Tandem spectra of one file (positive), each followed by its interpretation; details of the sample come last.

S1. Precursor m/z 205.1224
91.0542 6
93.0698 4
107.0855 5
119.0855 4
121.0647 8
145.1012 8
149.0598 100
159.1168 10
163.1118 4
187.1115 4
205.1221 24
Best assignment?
Ion formula C13H17O2+; adduct and structure open. Eluted at 6.5 min.
Peak assignments: 205.1221 C13H17O2+ precursor | 187.1115 C13H15O+ loss of H2O | 163.1118 C11H15O+ loss of C2H2O | 149.0598 C9H9O2+ loss of C4H8 | 121.0647 C8H9O+ loss of C5H8O | 119.0855 C9H11+ loss of C4H6O2 | 107.0855 C8H11+ loss of C5H6O2 | 93.0698 C7H9+ loss of C6H8O2 | 91.0542 C7H7+ loss of C6H10O2

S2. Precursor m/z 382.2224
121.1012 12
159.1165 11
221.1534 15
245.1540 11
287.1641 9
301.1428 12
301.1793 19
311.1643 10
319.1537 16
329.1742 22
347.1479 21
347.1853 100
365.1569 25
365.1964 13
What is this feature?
C20H32NO6+; most likely C20H28O6 as [M+NH4]+. No structure assigned. Eluted at 6.5 min.
Peak assignments: 365.1964 C20H29O6+ loss of NH3 | 347.1853 C20H27O5+ loss of H2O + NH3 | 329.1742 C20H25O4+ loss of 2 H2O + NH3 | 319.1537 C18H23O5+ loss of C2H9NO | 311.1643 C20H23O3+ loss of H9NO3 | 301.1793 C19H25O3+ loss of CH7NO3 | 301.1428 C18H21O4+ loss of C2H11NO2 | 287.1641 C18H23O3+ loss of C2H9NO3 | 245.1540 C16H21O2+ loss of C4H11NO4 | 221.1534 C14H21O2+ loss of C6H11NO4

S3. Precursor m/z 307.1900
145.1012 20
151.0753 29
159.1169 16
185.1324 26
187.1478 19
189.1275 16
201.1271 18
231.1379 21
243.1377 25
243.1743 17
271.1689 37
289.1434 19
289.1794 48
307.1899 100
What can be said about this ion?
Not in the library, but it fragments like parthenolide (C=C1C(=O)OC2C1CCC(C)=CCCC1(C)OC21) offset by +58.0419 = +C3H6O. Likely C18H26O4, observed as [M+H]+. The formula is firmer than the structure. Eluted at 6.6 min.
Peak assignments: 307.1899 C18H27O4+ precursor | 289.1794 C18H25O3+ loss of H2O | 271.1689 C18H23O2+ loss of 2 H2O | 243.1743 C17H23O+ loss of CH2O2 + H2O | 231.1379 C15H19O2+ loss of C3H8O2 | 201.1271 C14H17O+ loss of C4H10O3 | 189.1275 C13H17O+ loss of C5H10O3 | 187.1478 C14H19+ loss of C4H8O4 | 185.1324 C14H17+ loss of C4H10O4 | 151.0753 C9H11O2+ loss of C9H16O2

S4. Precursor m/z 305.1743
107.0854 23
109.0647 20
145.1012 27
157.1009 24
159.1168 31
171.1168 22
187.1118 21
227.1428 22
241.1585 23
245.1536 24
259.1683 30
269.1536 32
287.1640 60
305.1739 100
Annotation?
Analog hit: parthenolide | C=C1C(=O)OC2C1CCC(C)=CCCC1(C)OC21 | [M+H]+ | delta +56.0262 | +C3H4O. Likely C18H24O4, observed as [M+H]+. Treat the relationship as a lead only. Eluted at 6.6 min.
Peak assignments: 305.1739 C18H25O4+ precursor | 287.1640 C18H23O3+ loss of H2O | 269.1536 C18H21O2+ loss of 2 H2O | 259.1683 C17H23O2+ loss of CH2O2 | 245.1536 C16H21O2+ loss of C2H4O2 | 241.1585 C17H21O+ loss of CH2O2 + H2O | 227.1428 C16H19O+ loss of C2H6O3 | 187.1118 C13H15O+ loss of C5H10O3 | 171.1168 C13H15+ loss of C5H10O4 | 157.1009 C12H13+ loss of C6H12O4 | 109.0647 C7H9O+ loss of C11H16O3 | 107.0854 C8H11+ loss of C10H14O4

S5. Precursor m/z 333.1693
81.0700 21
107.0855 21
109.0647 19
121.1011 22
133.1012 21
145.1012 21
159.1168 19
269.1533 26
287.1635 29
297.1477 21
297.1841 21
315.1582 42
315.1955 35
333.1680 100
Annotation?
Ion formula C19H25O5+; adduct and structure open. Eluted at 6.6 min.
Peak assignments: 333.1680 C19H25O5+ precursor | 315.1582 C19H23O4+ loss of H2O | 297.1477 C19H21O3+ loss of 2 H2O | 287.1635 C18H23O3+ loss of CH2O2 | 269.1533 C18H21O2+ loss of CH2O2 + H2O | 109.0647 C7H9O+ | 107.0855 C8H11+ | 81.0700 C6H9+

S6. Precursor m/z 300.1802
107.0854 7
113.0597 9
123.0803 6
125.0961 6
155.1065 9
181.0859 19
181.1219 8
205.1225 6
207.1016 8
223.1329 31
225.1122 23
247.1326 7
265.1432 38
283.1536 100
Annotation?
C15H26NO5+; most likely C15H22O5 as [M+NH4]+. No structure assigned. Eluted at 6.6 min.
Peak assignments: 283.1536 C15H23O5+ loss of NH3 | 265.1432 C15H21O4+ loss of H2O + NH3 | 247.1326 C15H19O3+ loss of 2 H2O + NH3 | 225.1122 C12H17O4+ loss of C3H9NO | 223.1329 C13H19O3+ loss of C2H7NO2 | 207.1016 C12H15O3+ loss of C3H11NO2 | 205.1225 C13H17O2+ loss of C2H9NO3 | 181.1219 C11H17O2+ loss of C4H9NO3 | 181.0859 C10H13O3+ loss of C5H13NO2 | 155.1065 C9H15O2+ loss of C6H11NO3 | 125.0961 C8H13O+ loss of C7H13NO4 | 123.0803 C8H11O+ loss of C7H15NO4 | 113.0597 C6H9O2+ loss of C9H17NO3 | 107.0854 C8H11+ loss of C7H15NO5

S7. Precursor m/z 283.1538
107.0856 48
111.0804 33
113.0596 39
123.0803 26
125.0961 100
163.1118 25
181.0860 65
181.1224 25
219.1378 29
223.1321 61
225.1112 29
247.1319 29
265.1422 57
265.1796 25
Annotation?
Ion formula C15H23O5+; adduct and structure open. Co-elutes with S6, which gives this ion as a fragment: possibly formed in the source. Eluted at 6.6 min.
Peak assignments: 247.1319 C15H19O3+ loss of 2 H2O | 225.1112 C12H17O4+ loss of C3H6O | 223.1321 C13H19O3+ loss of C2H4O2 | 219.1378 C14H19O2+ loss of CH2O2 + H2O | 181.1224 C11H17O2+ loss of C4H6O3 | 181.0860 C10H13O3+ loss of C5H10O2 | 163.1118 C11H15O+ loss of C4H8O4 | 125.0961 C8H13O+ loss of C7H10O4 | 123.0803 C8H11O+ loss of C7H12O4 | 113.0596 C6H9O2+ loss of C9H14O3 | 111.0804 C7H11O+ loss of C8H12O4 | 107.0856 C8H11+ loss of C7H12O5

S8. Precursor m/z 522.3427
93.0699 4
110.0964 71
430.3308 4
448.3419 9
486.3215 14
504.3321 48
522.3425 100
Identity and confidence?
Ion formula C29H48NO7+; adduct and structure open. Eluted at 6.6 min.
Peak assignments: 522.3425 C29H48NO7+ precursor | 504.3321 C29H46NO6+ loss of H2O | 486.3215 C29H44NO5+ loss of 2 H2O | 448.3419 C27H46NO4+ loss of C2H2O3 | 430.3308 C27H44NO3+ loss of C2H4O4 | 110.0964 C7H12N+ | 93.0699 C7H9+

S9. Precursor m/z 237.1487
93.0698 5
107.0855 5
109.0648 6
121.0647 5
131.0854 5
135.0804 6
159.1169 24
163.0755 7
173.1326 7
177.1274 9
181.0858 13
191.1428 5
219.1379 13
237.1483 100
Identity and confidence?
C14H21O3+; most likely C14H20O3 as [M+H]+. No structure assigned. Eluted at 6.6 min.
Peak assignments: 237.1483 C14H21O3+ precursor | 219.1379 C14H19O2+ loss of H2O | 191.1428 C13H19O+ loss of CH2O2 | 181.0858 C10H13O3+ loss of C4H8 | 177.1274 C12H17O+ loss of C2H4O2 | 173.1326 C13H17+ loss of CH2O2 + H2O | 163.0755 C10H11O2+ loss of C4H10O | 135.0804 C9H11O+ loss of C5H10O2 | 131.0854 C10H11+ loss of C4H10O3 | 121.0647 C8H9O+ loss of C6H12O2 | 109.0648 C7H9O+ loss of C7H12O2 | 107.0855 C8H11+ loss of C6H10O3 | 93.0698 C7H9+ loss of C7H12O3

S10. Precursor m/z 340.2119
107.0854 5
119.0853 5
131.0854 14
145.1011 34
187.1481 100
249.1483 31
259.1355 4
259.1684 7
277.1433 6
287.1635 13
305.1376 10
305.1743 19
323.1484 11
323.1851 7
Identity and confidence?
Ion formula C18H30NO5+; adduct and structure open. Eluted at 6.7 min.
Peak assignments: 323.1851 C18H27O5+ loss of NH3 | 305.1743 C18H25O4+ loss of H2O + NH3 | 287.1635 C18H23O3+ loss of 2 H2O + NH3 | 277.1433 C16H21O4+ loss of C2H9NO | 259.1684 C17H23O2+ loss of CH7NO3 | 249.1483 C15H21O3+ loss of C3H9NO2 | 187.1481 C14H19+ loss of C4H11NO5 | 131.0854 C10H11+ | 119.0853 C9H11+ | 107.0854 C8H11+

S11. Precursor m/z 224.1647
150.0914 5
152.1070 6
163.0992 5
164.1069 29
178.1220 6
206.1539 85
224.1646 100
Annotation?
Ion formula C13H22NO2+; adduct and structure open. Eluted at 6.7 min.
Peak assignments: 224.1646 C13H22NO2+ precursor | 206.1539 C13H20NO+ loss of H2O | 178.1220 C11H16NO+ loss of C2H6O | 164.1069 C10H14NO+ loss of C3H8O | 152.1070 C9H14NO+ loss of C4H8O | 150.0914 C9H12NO+ loss of C4H10O

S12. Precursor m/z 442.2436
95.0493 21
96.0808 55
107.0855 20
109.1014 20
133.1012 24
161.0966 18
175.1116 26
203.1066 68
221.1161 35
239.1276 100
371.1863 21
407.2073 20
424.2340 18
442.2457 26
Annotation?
Ion formula probably C22H36NO8+. Eluted at 6.7 min.
Peak assignments: 442.2457 C22H36NO8+ precursor | 424.2340 C22H34NO7+ loss of H2O | 407.2073 C22H31O7+ loss of H2O + NH3 | 371.1863 C22H27O5+ loss of H9NO3 | 239.1276 C13H19O4+ | 203.1066 C13H15O2+ | 175.1116 C12H15O+ | 161.0966 C11H13O+ | 109.1014 C8H13+ | 107.0855 C8H11+ | 95.0493 C6H7O+

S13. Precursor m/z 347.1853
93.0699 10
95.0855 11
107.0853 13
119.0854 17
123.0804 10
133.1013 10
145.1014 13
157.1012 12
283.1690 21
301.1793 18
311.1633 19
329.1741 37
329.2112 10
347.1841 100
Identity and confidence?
Ion formula C20H27O5+; adduct and structure open. Eluted at 6.7 min.
Peak assignments: 347.1841 C20H27O5+ precursor | 329.1741 C20H25O4+ loss of H2O | 311.1633 C20H23O3+ loss of 2 H2O | 301.1793 C19H25O3+ loss of CH2O2 | 283.1690 C19H23O2+ loss of CH2O2 + H2O | 157.1012 C12H13+ loss of C8H14O5 | 123.0804 C8H11O+ | 119.0854 C9H11+ | 107.0853 C8H11+ | 95.0855 C7H11+ | 93.0699 C7H9+

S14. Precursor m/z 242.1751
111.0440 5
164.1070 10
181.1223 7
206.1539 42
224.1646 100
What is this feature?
C13H24NO3+; most likely C13H23NO3 as [M+H]+. No structure assigned. Eluted at 6.7 min.
Peak assignments: 224.1646 C13H22NO2+ loss of H2O | 206.1539 C13H20NO+ loss of 2 H2O | 181.1223 C11H17O2+ loss of C2H7NO | 164.1070 C10H14NO+ loss of C3H10O2 | 111.0440 C6H7O2+ loss of C7H17NO

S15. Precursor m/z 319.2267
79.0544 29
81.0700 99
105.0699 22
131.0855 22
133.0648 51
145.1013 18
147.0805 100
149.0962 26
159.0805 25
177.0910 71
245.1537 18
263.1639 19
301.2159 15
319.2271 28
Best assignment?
Ion formula C20H31O3+; adduct and structure open. Eluted at 6.7 min.
Peak assignments: 319.2271 C20H31O3+ precursor | 301.2159 C20H29O2+ loss of H2O | 263.1639 C16H23O3+ loss of C4H8 | 245.1537 C16H21O2+ loss of C4H10O | 177.0910 C11H13O2+ loss of C9H18O | 159.0805 C11H11O+ loss of C9H20O2 | 149.0962 C10H13O+ loss of C10H18O2 | 147.0805 C10H11O+ loss of C10H20O2 | 133.0648 C9H9O+ loss of C11H22O2 | 131.0855 C10H11+ loss of C10H20O3 | 105.0699 C8H9+ | 81.0700 C6H9+ | 79.0544 C6H7+

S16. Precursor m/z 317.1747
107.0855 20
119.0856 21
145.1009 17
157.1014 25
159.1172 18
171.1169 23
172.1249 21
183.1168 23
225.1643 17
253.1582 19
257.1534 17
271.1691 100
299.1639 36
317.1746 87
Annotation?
C19H25O4+; most likely C19H24O4 as [M+H]+. No structure assigned. Eluted at 6.8 min.
Peak assignments: 317.1746 C19H25O4+ precursor | 299.1639 C19H23O3+ loss of H2O | 271.1691 C18H23O2+ loss of CH2O2 | 257.1534 C17H21O2+ loss of C2H4O2 | 253.1582 C18H21O+ loss of CH2O2 + H2O | 225.1643 C17H21+ loss of C2H4O4 | 183.1168 C14H15+ loss of C5H10O4 | 172.1249 C13H16+• | 171.1169 C13H15+ loss of C6H10O4 | 157.1014 C12H13+ loss of C7H12O4 | 119.0856 C9H11+ loss of C10H14O4 | 107.0855 C8H11+

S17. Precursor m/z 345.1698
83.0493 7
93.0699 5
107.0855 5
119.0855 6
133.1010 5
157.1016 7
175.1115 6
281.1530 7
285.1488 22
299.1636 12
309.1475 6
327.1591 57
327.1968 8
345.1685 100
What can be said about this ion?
Ion formula C20H25O5+; adduct and structure open. Eluted at 6.8 min.
Peak assignments: 345.1685 C20H25O5+ precursor | 327.1591 C20H23O4+ loss of H2O | 309.1475 C20H21O3+ loss of 2 H2O | 299.1636 C19H23O3+ loss of CH2O2 | 285.1488 C18H21O3+ loss of C2H4O2 | 281.1530 C19H21O2+ loss of CH2O2 + H2O | 175.1115 C12H15O+ loss of C8H10O4 | 157.1016 C12H13+ loss of C8H12O5 | 119.0855 C9H11+ | 107.0855 C8H11+ | 93.0699 C7H9+ | 83.0493 C5H7O+

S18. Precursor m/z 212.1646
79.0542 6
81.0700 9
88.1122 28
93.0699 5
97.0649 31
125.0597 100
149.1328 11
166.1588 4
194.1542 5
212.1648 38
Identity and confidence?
Ion formula C12H22NO2+; adduct and structure open. Eluted at 6.8 min.
Peak assignments: 212.1648 C12H22NO2+ precursor | 194.1542 C12H20NO+ loss of H2O | 166.1588 C11H20N+ loss of CH2O2 | 149.1328 C11H17+ loss of CH5NO2 | 125.0597 C7H9O2+ loss of C5H13N | 97.0649 C6H9O+ loss of C6H13NO | 93.0699 C7H9+ loss of C5H13NO2 | 88.1122 C5H14N+ loss of C7H8O2 | 81.0700 C6H9+ loss of C6H13NO2 | 79.0542 C6H7+ loss of C6H15NO2

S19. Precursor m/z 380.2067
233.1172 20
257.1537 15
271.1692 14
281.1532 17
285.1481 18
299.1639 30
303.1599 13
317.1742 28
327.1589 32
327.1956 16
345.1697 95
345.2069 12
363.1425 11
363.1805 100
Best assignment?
C20H30NO6+; most likely C20H26O6 as [M+NH4]+. No structure assigned. Eluted at 6.9 min.
Peak assignments: 363.1805 C20H27O6+ loss of NH3 | 345.1697 C20H25O5+ loss of H2O + NH3 | 327.1589 C20H23O4+ loss of 2 H2O + NH3 | 317.1742 C19H25O4+ loss of CH5NO2 | 303.1599 C18H23O4+ loss of C2H7NO2 | 299.1639 C19H23O3+ loss of CH7NO3 | 285.1481 C18H21O3+ loss of C2H9NO3 | 281.1532 C19H21O2+ loss of CH9NO4 | 271.1692 C18H23O2+ loss of C2H7NO4 | 257.1537 C17H21O2+ loss of C3H9NO4 | 233.1172 C14H17O3+ loss of C6H13NO3

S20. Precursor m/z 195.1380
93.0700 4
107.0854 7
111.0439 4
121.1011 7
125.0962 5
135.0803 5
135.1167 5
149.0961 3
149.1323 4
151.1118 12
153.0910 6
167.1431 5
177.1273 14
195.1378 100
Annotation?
Ion formula C12H19O2+; adduct and structure open. Eluted at 6.9 min.
Peak assignments: 195.1378 C12H19O2+ precursor | 177.1273 C12H17O+ loss of H2O | 167.1431 C11H19O+ loss of CO | 153.0910 C9H13O2+ loss of C3H6 | 151.1118 C10H15O+ loss of C2H4O | 149.1323 C11H17+ loss of CH2O2 | 149.0961 C10H13O+ loss of C2H6O | 135.1167 C10H15+ loss of C2H4O2 | 135.0803 C9H11O+ loss of C3H8O | 125.0962 C8H13O+ loss of C4H6O | 111.0439 C6H7O2+ loss of C6H12 | 107.0854 C8H11+ loss of C4H8O2 | 93.0700 C7H9+ loss of C5H10O2

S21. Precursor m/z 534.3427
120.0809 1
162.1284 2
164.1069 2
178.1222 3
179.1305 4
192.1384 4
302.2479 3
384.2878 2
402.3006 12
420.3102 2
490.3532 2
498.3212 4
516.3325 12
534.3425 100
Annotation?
Ion formula C30H48NO7+; adduct and structure open. Eluted at 6.9 min.
Peak assignments: 534.3425 C30H48NO7+ precursor | 516.3325 C30H46NO6+ loss of H2O | 498.3212 C30H44NO5+ loss of 2 H2O | 490.3532 C29H48NO5+ loss of CO2 | 420.3102 C25H42NO4+ loss of C5H6O3 | 402.3006 C25H40NO3+ loss of C5H8O4 | 302.2479 C20H32NO+ | 192.1384 C12H18NO+ | 179.1305 C11H17NO+• | 178.1222 C11H16NO+ | 164.1069 C10H14NO+ | 162.1284 C11H16N+ | 120.0809 C8H10N+

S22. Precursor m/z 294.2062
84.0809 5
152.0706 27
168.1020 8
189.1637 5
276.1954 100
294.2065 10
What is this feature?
Ion formula C17H28NO3+; adduct and structure open. Eluted at 6.9 min.
Peak assignments: 294.2065 C17H28NO3+ precursor | 276.1954 C17H26NO2+ loss of H2O | 189.1637 C14H21+ loss of C3H7NO3 | 168.1020 C9H14NO2+ loss of C8H14O | 152.0706 C8H10NO2+ loss of C9H18O | 84.0809 C5H10N+

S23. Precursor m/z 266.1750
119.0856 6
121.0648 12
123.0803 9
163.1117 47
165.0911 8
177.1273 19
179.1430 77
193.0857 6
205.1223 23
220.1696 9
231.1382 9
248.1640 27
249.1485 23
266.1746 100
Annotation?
Ion formula C15H24NO3+; adduct and structure open. Eluted at 7.0 min.
Peak assignments: 266.1746 C15H24NO3+ precursor | 249.1485 C15H21O3+ loss of NH3 | 248.1640 C15H22NO2+ loss of H2O | 231.1382 C15H19O2+ loss of H2O + NH3 | 220.1696 C14H22NO+ loss of CH2O2 | 205.1223 C13H17O2+ loss of C2H7NO | 193.0857 C11H13O3+ loss of C4H11N | 179.1430 C12H19O+ loss of C3H5NO2 | 177.1273 C12H17O+ loss of C3H7NO2 | 165.0911 C10H13O2+ loss of C5H11NO | 163.1117 C11H15O+ loss of C4H9NO2 | 123.0803 C8H11O+ loss of C7H13NO2 | 121.0648 C8H9O+ loss of C7H15NO2 | 119.0856 C9H11+ loss of C6H13NO3

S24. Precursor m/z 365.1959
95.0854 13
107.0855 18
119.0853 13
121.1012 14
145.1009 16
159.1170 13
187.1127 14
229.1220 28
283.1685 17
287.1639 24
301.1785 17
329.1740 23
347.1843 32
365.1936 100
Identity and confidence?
No annotation. Eluted at 7.0 min.

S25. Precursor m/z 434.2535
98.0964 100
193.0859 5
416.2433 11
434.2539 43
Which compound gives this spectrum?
C24H36NO6+; most likely C24H35NO6 as [M+H]+. No structure assigned. Eluted at 7.0 min.
Peak assignments: 434.2539 C24H36NO6+ precursor | 416.2433 C24H34NO5+ loss of H2O | 193.0859 C11H13O3+ | 98.0964 C6H12N+
Candidates for C24H35NO6 [M+H]+, with the chance of each: CC1=CC2OC(=O)C(CN3CCCCC3)C2C(OC(=O)C(C)C)CC(C)(O)C=CC1=O: 0.11 | other: 0.89

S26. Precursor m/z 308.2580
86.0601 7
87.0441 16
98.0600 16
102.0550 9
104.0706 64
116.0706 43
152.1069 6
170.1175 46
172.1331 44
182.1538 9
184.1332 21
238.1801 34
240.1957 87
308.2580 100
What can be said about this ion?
Ion formula C19H34NO2+; adduct and structure open. Eluted at 7.0 min.
Peak assignments: 308.2580 C19H34NO2+ precursor | 240.1957 C14H26NO2+ loss of C5H8 | 238.1801 C14H24NO2+ loss of C5H10 | 184.1332 C10H18NO2+ loss of C9H16 | 182.1538 C11H20NO+ loss of C8H14O | 172.1331 C9H18NO2+ loss of C10H16 | 170.1175 C9H16NO2+ loss of C10H18 | 152.1069 C9H14NO+ loss of C10H20O | 116.0706 C5H10NO2+ loss of C14H24 | 104.0706 C4H10NO2+ | 102.0550 C4H8NO2+ | 98.0600 C5H8NO+ | 87.0441 C4H7O2+ | 86.0601 C4H8NO+

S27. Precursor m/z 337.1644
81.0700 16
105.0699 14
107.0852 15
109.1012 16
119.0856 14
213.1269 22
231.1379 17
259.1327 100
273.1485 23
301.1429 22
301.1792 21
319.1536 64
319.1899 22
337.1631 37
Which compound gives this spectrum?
C18H25O6+; most likely C18H24O6 as [M+H]+. No structure assigned. Eluted at 7.0 min.
Peak assignments: 337.1631 C18H25O6+ precursor | 319.1536 C18H23O5+ loss of H2O | 301.1429 C18H21O4+ loss of 2 H2O | 273.1485 C17H21O3+ loss of CH2O2 + H2O | 259.1327 C16H19O3+ loss of C2H6O3 | 231.1379 C15H19O2+ loss of C3H6O4 | 213.1269 C15H17O+ loss of C3H8O5 | 119.0856 C9H11+ | 109.1012 C8H13+ | 107.0852 C8H11+ | 105.0699 C8H9+ | 81.0700 C6H9+

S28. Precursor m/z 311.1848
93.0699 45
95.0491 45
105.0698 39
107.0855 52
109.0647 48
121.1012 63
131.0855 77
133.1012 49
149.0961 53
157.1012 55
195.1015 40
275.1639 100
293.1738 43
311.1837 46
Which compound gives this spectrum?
Ion formula probably C17H27O5+. Eluted at 7.0 min.
Peak assignments: 311.1837 C17H27O5+ precursor | 293.1738 C17H25O4+ loss of H2O | 275.1639 C17H23O3+ loss of 2 H2O | 195.1015 C11H15O3+ loss of C6H12O2 | 157.1012 C12H13+ loss of C5H14O5 | 149.0961 C10H13O+ loss of C7H14O4 | 131.0855 C10H11+ loss of C7H16O5 | 109.0647 C7H9O+ | 107.0855 C8H11+ | 105.0698 C8H9+ | 95.0491 C6H7O+ | 93.0699 C7H9+

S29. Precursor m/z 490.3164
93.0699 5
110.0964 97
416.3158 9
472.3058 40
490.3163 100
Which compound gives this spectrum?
Ion formula C28H44NO6+; adduct and structure open. Eluted at 7.0 min.
Peak assignments: 490.3163 C28H44NO6+ precursor | 472.3058 C28H42NO5+ loss of H2O | 416.3158 C26H42NO3+ loss of C2H2O3 | 110.0964 C7H12N+ | 93.0699 C7H9+

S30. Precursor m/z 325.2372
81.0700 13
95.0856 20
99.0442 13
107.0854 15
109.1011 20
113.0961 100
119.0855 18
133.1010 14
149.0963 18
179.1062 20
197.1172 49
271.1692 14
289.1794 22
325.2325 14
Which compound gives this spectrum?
Ion formula probably C19H33O4+. Eluted at 7.0 min.
Peak assignments: 197.1172 C11H17O3+ loss of C8H16O | 179.1062 C11H15O2+ loss of C8H18O2 | 149.0963 C10H13O+ loss of C9H20O3 | 119.0855 C9H11+ | 113.0961 C7H13O+ | 109.1011 C8H13+ | 107.0854 C8H11+ | 99.0442 C5H7O2+ | 95.0856 C7H11+ | 81.0700 C6H9+

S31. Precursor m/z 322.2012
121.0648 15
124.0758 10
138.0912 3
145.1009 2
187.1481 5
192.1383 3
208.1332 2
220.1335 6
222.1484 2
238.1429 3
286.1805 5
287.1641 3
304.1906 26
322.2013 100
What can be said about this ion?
Ion formula C18H28NO4+; adduct and structure open. Eluted at 7.0 min.
Peak assignments: 322.2013 C18H28NO4+ precursor | 304.1906 C18H26NO3+ loss of H2O | 287.1641 C18H23O3+ loss of H2O + NH3 | 286.1805 C18H24NO2+ loss of 2 H2O | 238.1429 C13H20NO3+ loss of C5H8O | 222.1484 C13H20NO2+ loss of C5H8O2 | 220.1335 C13H18NO2+ loss of C5H10O2 | 208.1332 C12H18NO2+ loss of C6H10O2 | 192.1383 C12H18NO+ loss of C6H10O3 | 187.1481 C14H19+ loss of C4H9NO4 | 138.0912 C8H12NO+ loss of C10H16O3 | 124.0758 C7H10NO+ loss of C11H18O3 | 121.0648 C8H9O+

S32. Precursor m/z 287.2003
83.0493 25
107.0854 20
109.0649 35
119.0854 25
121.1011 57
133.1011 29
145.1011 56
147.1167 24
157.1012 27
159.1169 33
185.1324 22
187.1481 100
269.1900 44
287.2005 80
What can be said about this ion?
Ion formula C19H27O2+; adduct and structure open. Eluted at 7.1 min.
Peak assignments: 287.2005 C19H27O2+ precursor | 269.1900 C19H25O+ loss of H2O | 187.1481 C14H19+ loss of C5H8O2 | 185.1324 C14H17+ loss of C5H10O2 | 157.1012 C12H13+ loss of C7H14O2 | 147.1167 C11H15+ loss of C8H12O2 | 119.0854 C9H11+ loss of C10H16O2 | 109.0649 C7H9O+ loss of C12H18O | 107.0854 C8H11+ loss of C11H16O2 | 83.0493 C5H7O+

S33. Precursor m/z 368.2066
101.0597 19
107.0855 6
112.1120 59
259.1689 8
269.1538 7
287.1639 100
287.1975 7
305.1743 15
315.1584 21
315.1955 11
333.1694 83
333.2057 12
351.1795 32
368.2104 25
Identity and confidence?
Ion formula C19H30NO6+; adduct and structure open. Eluted at 7.1 min.
Peak assignments: 368.2104 C19H30NO6+ precursor | 351.1795 C19H27O6+ loss of NH3 | 333.1694 C19H25O5+ loss of H2O + NH3 | 315.1584 C19H23O4+ loss of 2 H2O + NH3 | 305.1743 C18H25O4+ loss of CH5NO2 | 287.1639 C18H23O3+ loss of CH7NO3 | 269.1538 C18H21O2+ loss of CH9NO4 | 259.1689 C17H23O2+ loss of C2H7NO4 | 107.0855 C8H11+ | 101.0597 C5H9O2+

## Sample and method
Source given for the study: environmental samples
Acquired on: Q Exactive
Study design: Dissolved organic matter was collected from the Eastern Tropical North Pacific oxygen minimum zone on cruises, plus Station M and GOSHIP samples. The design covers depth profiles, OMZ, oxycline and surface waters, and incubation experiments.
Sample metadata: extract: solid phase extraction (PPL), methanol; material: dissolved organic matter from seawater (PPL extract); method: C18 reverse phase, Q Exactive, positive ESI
Project: Lab ETNP 2017 and 2018
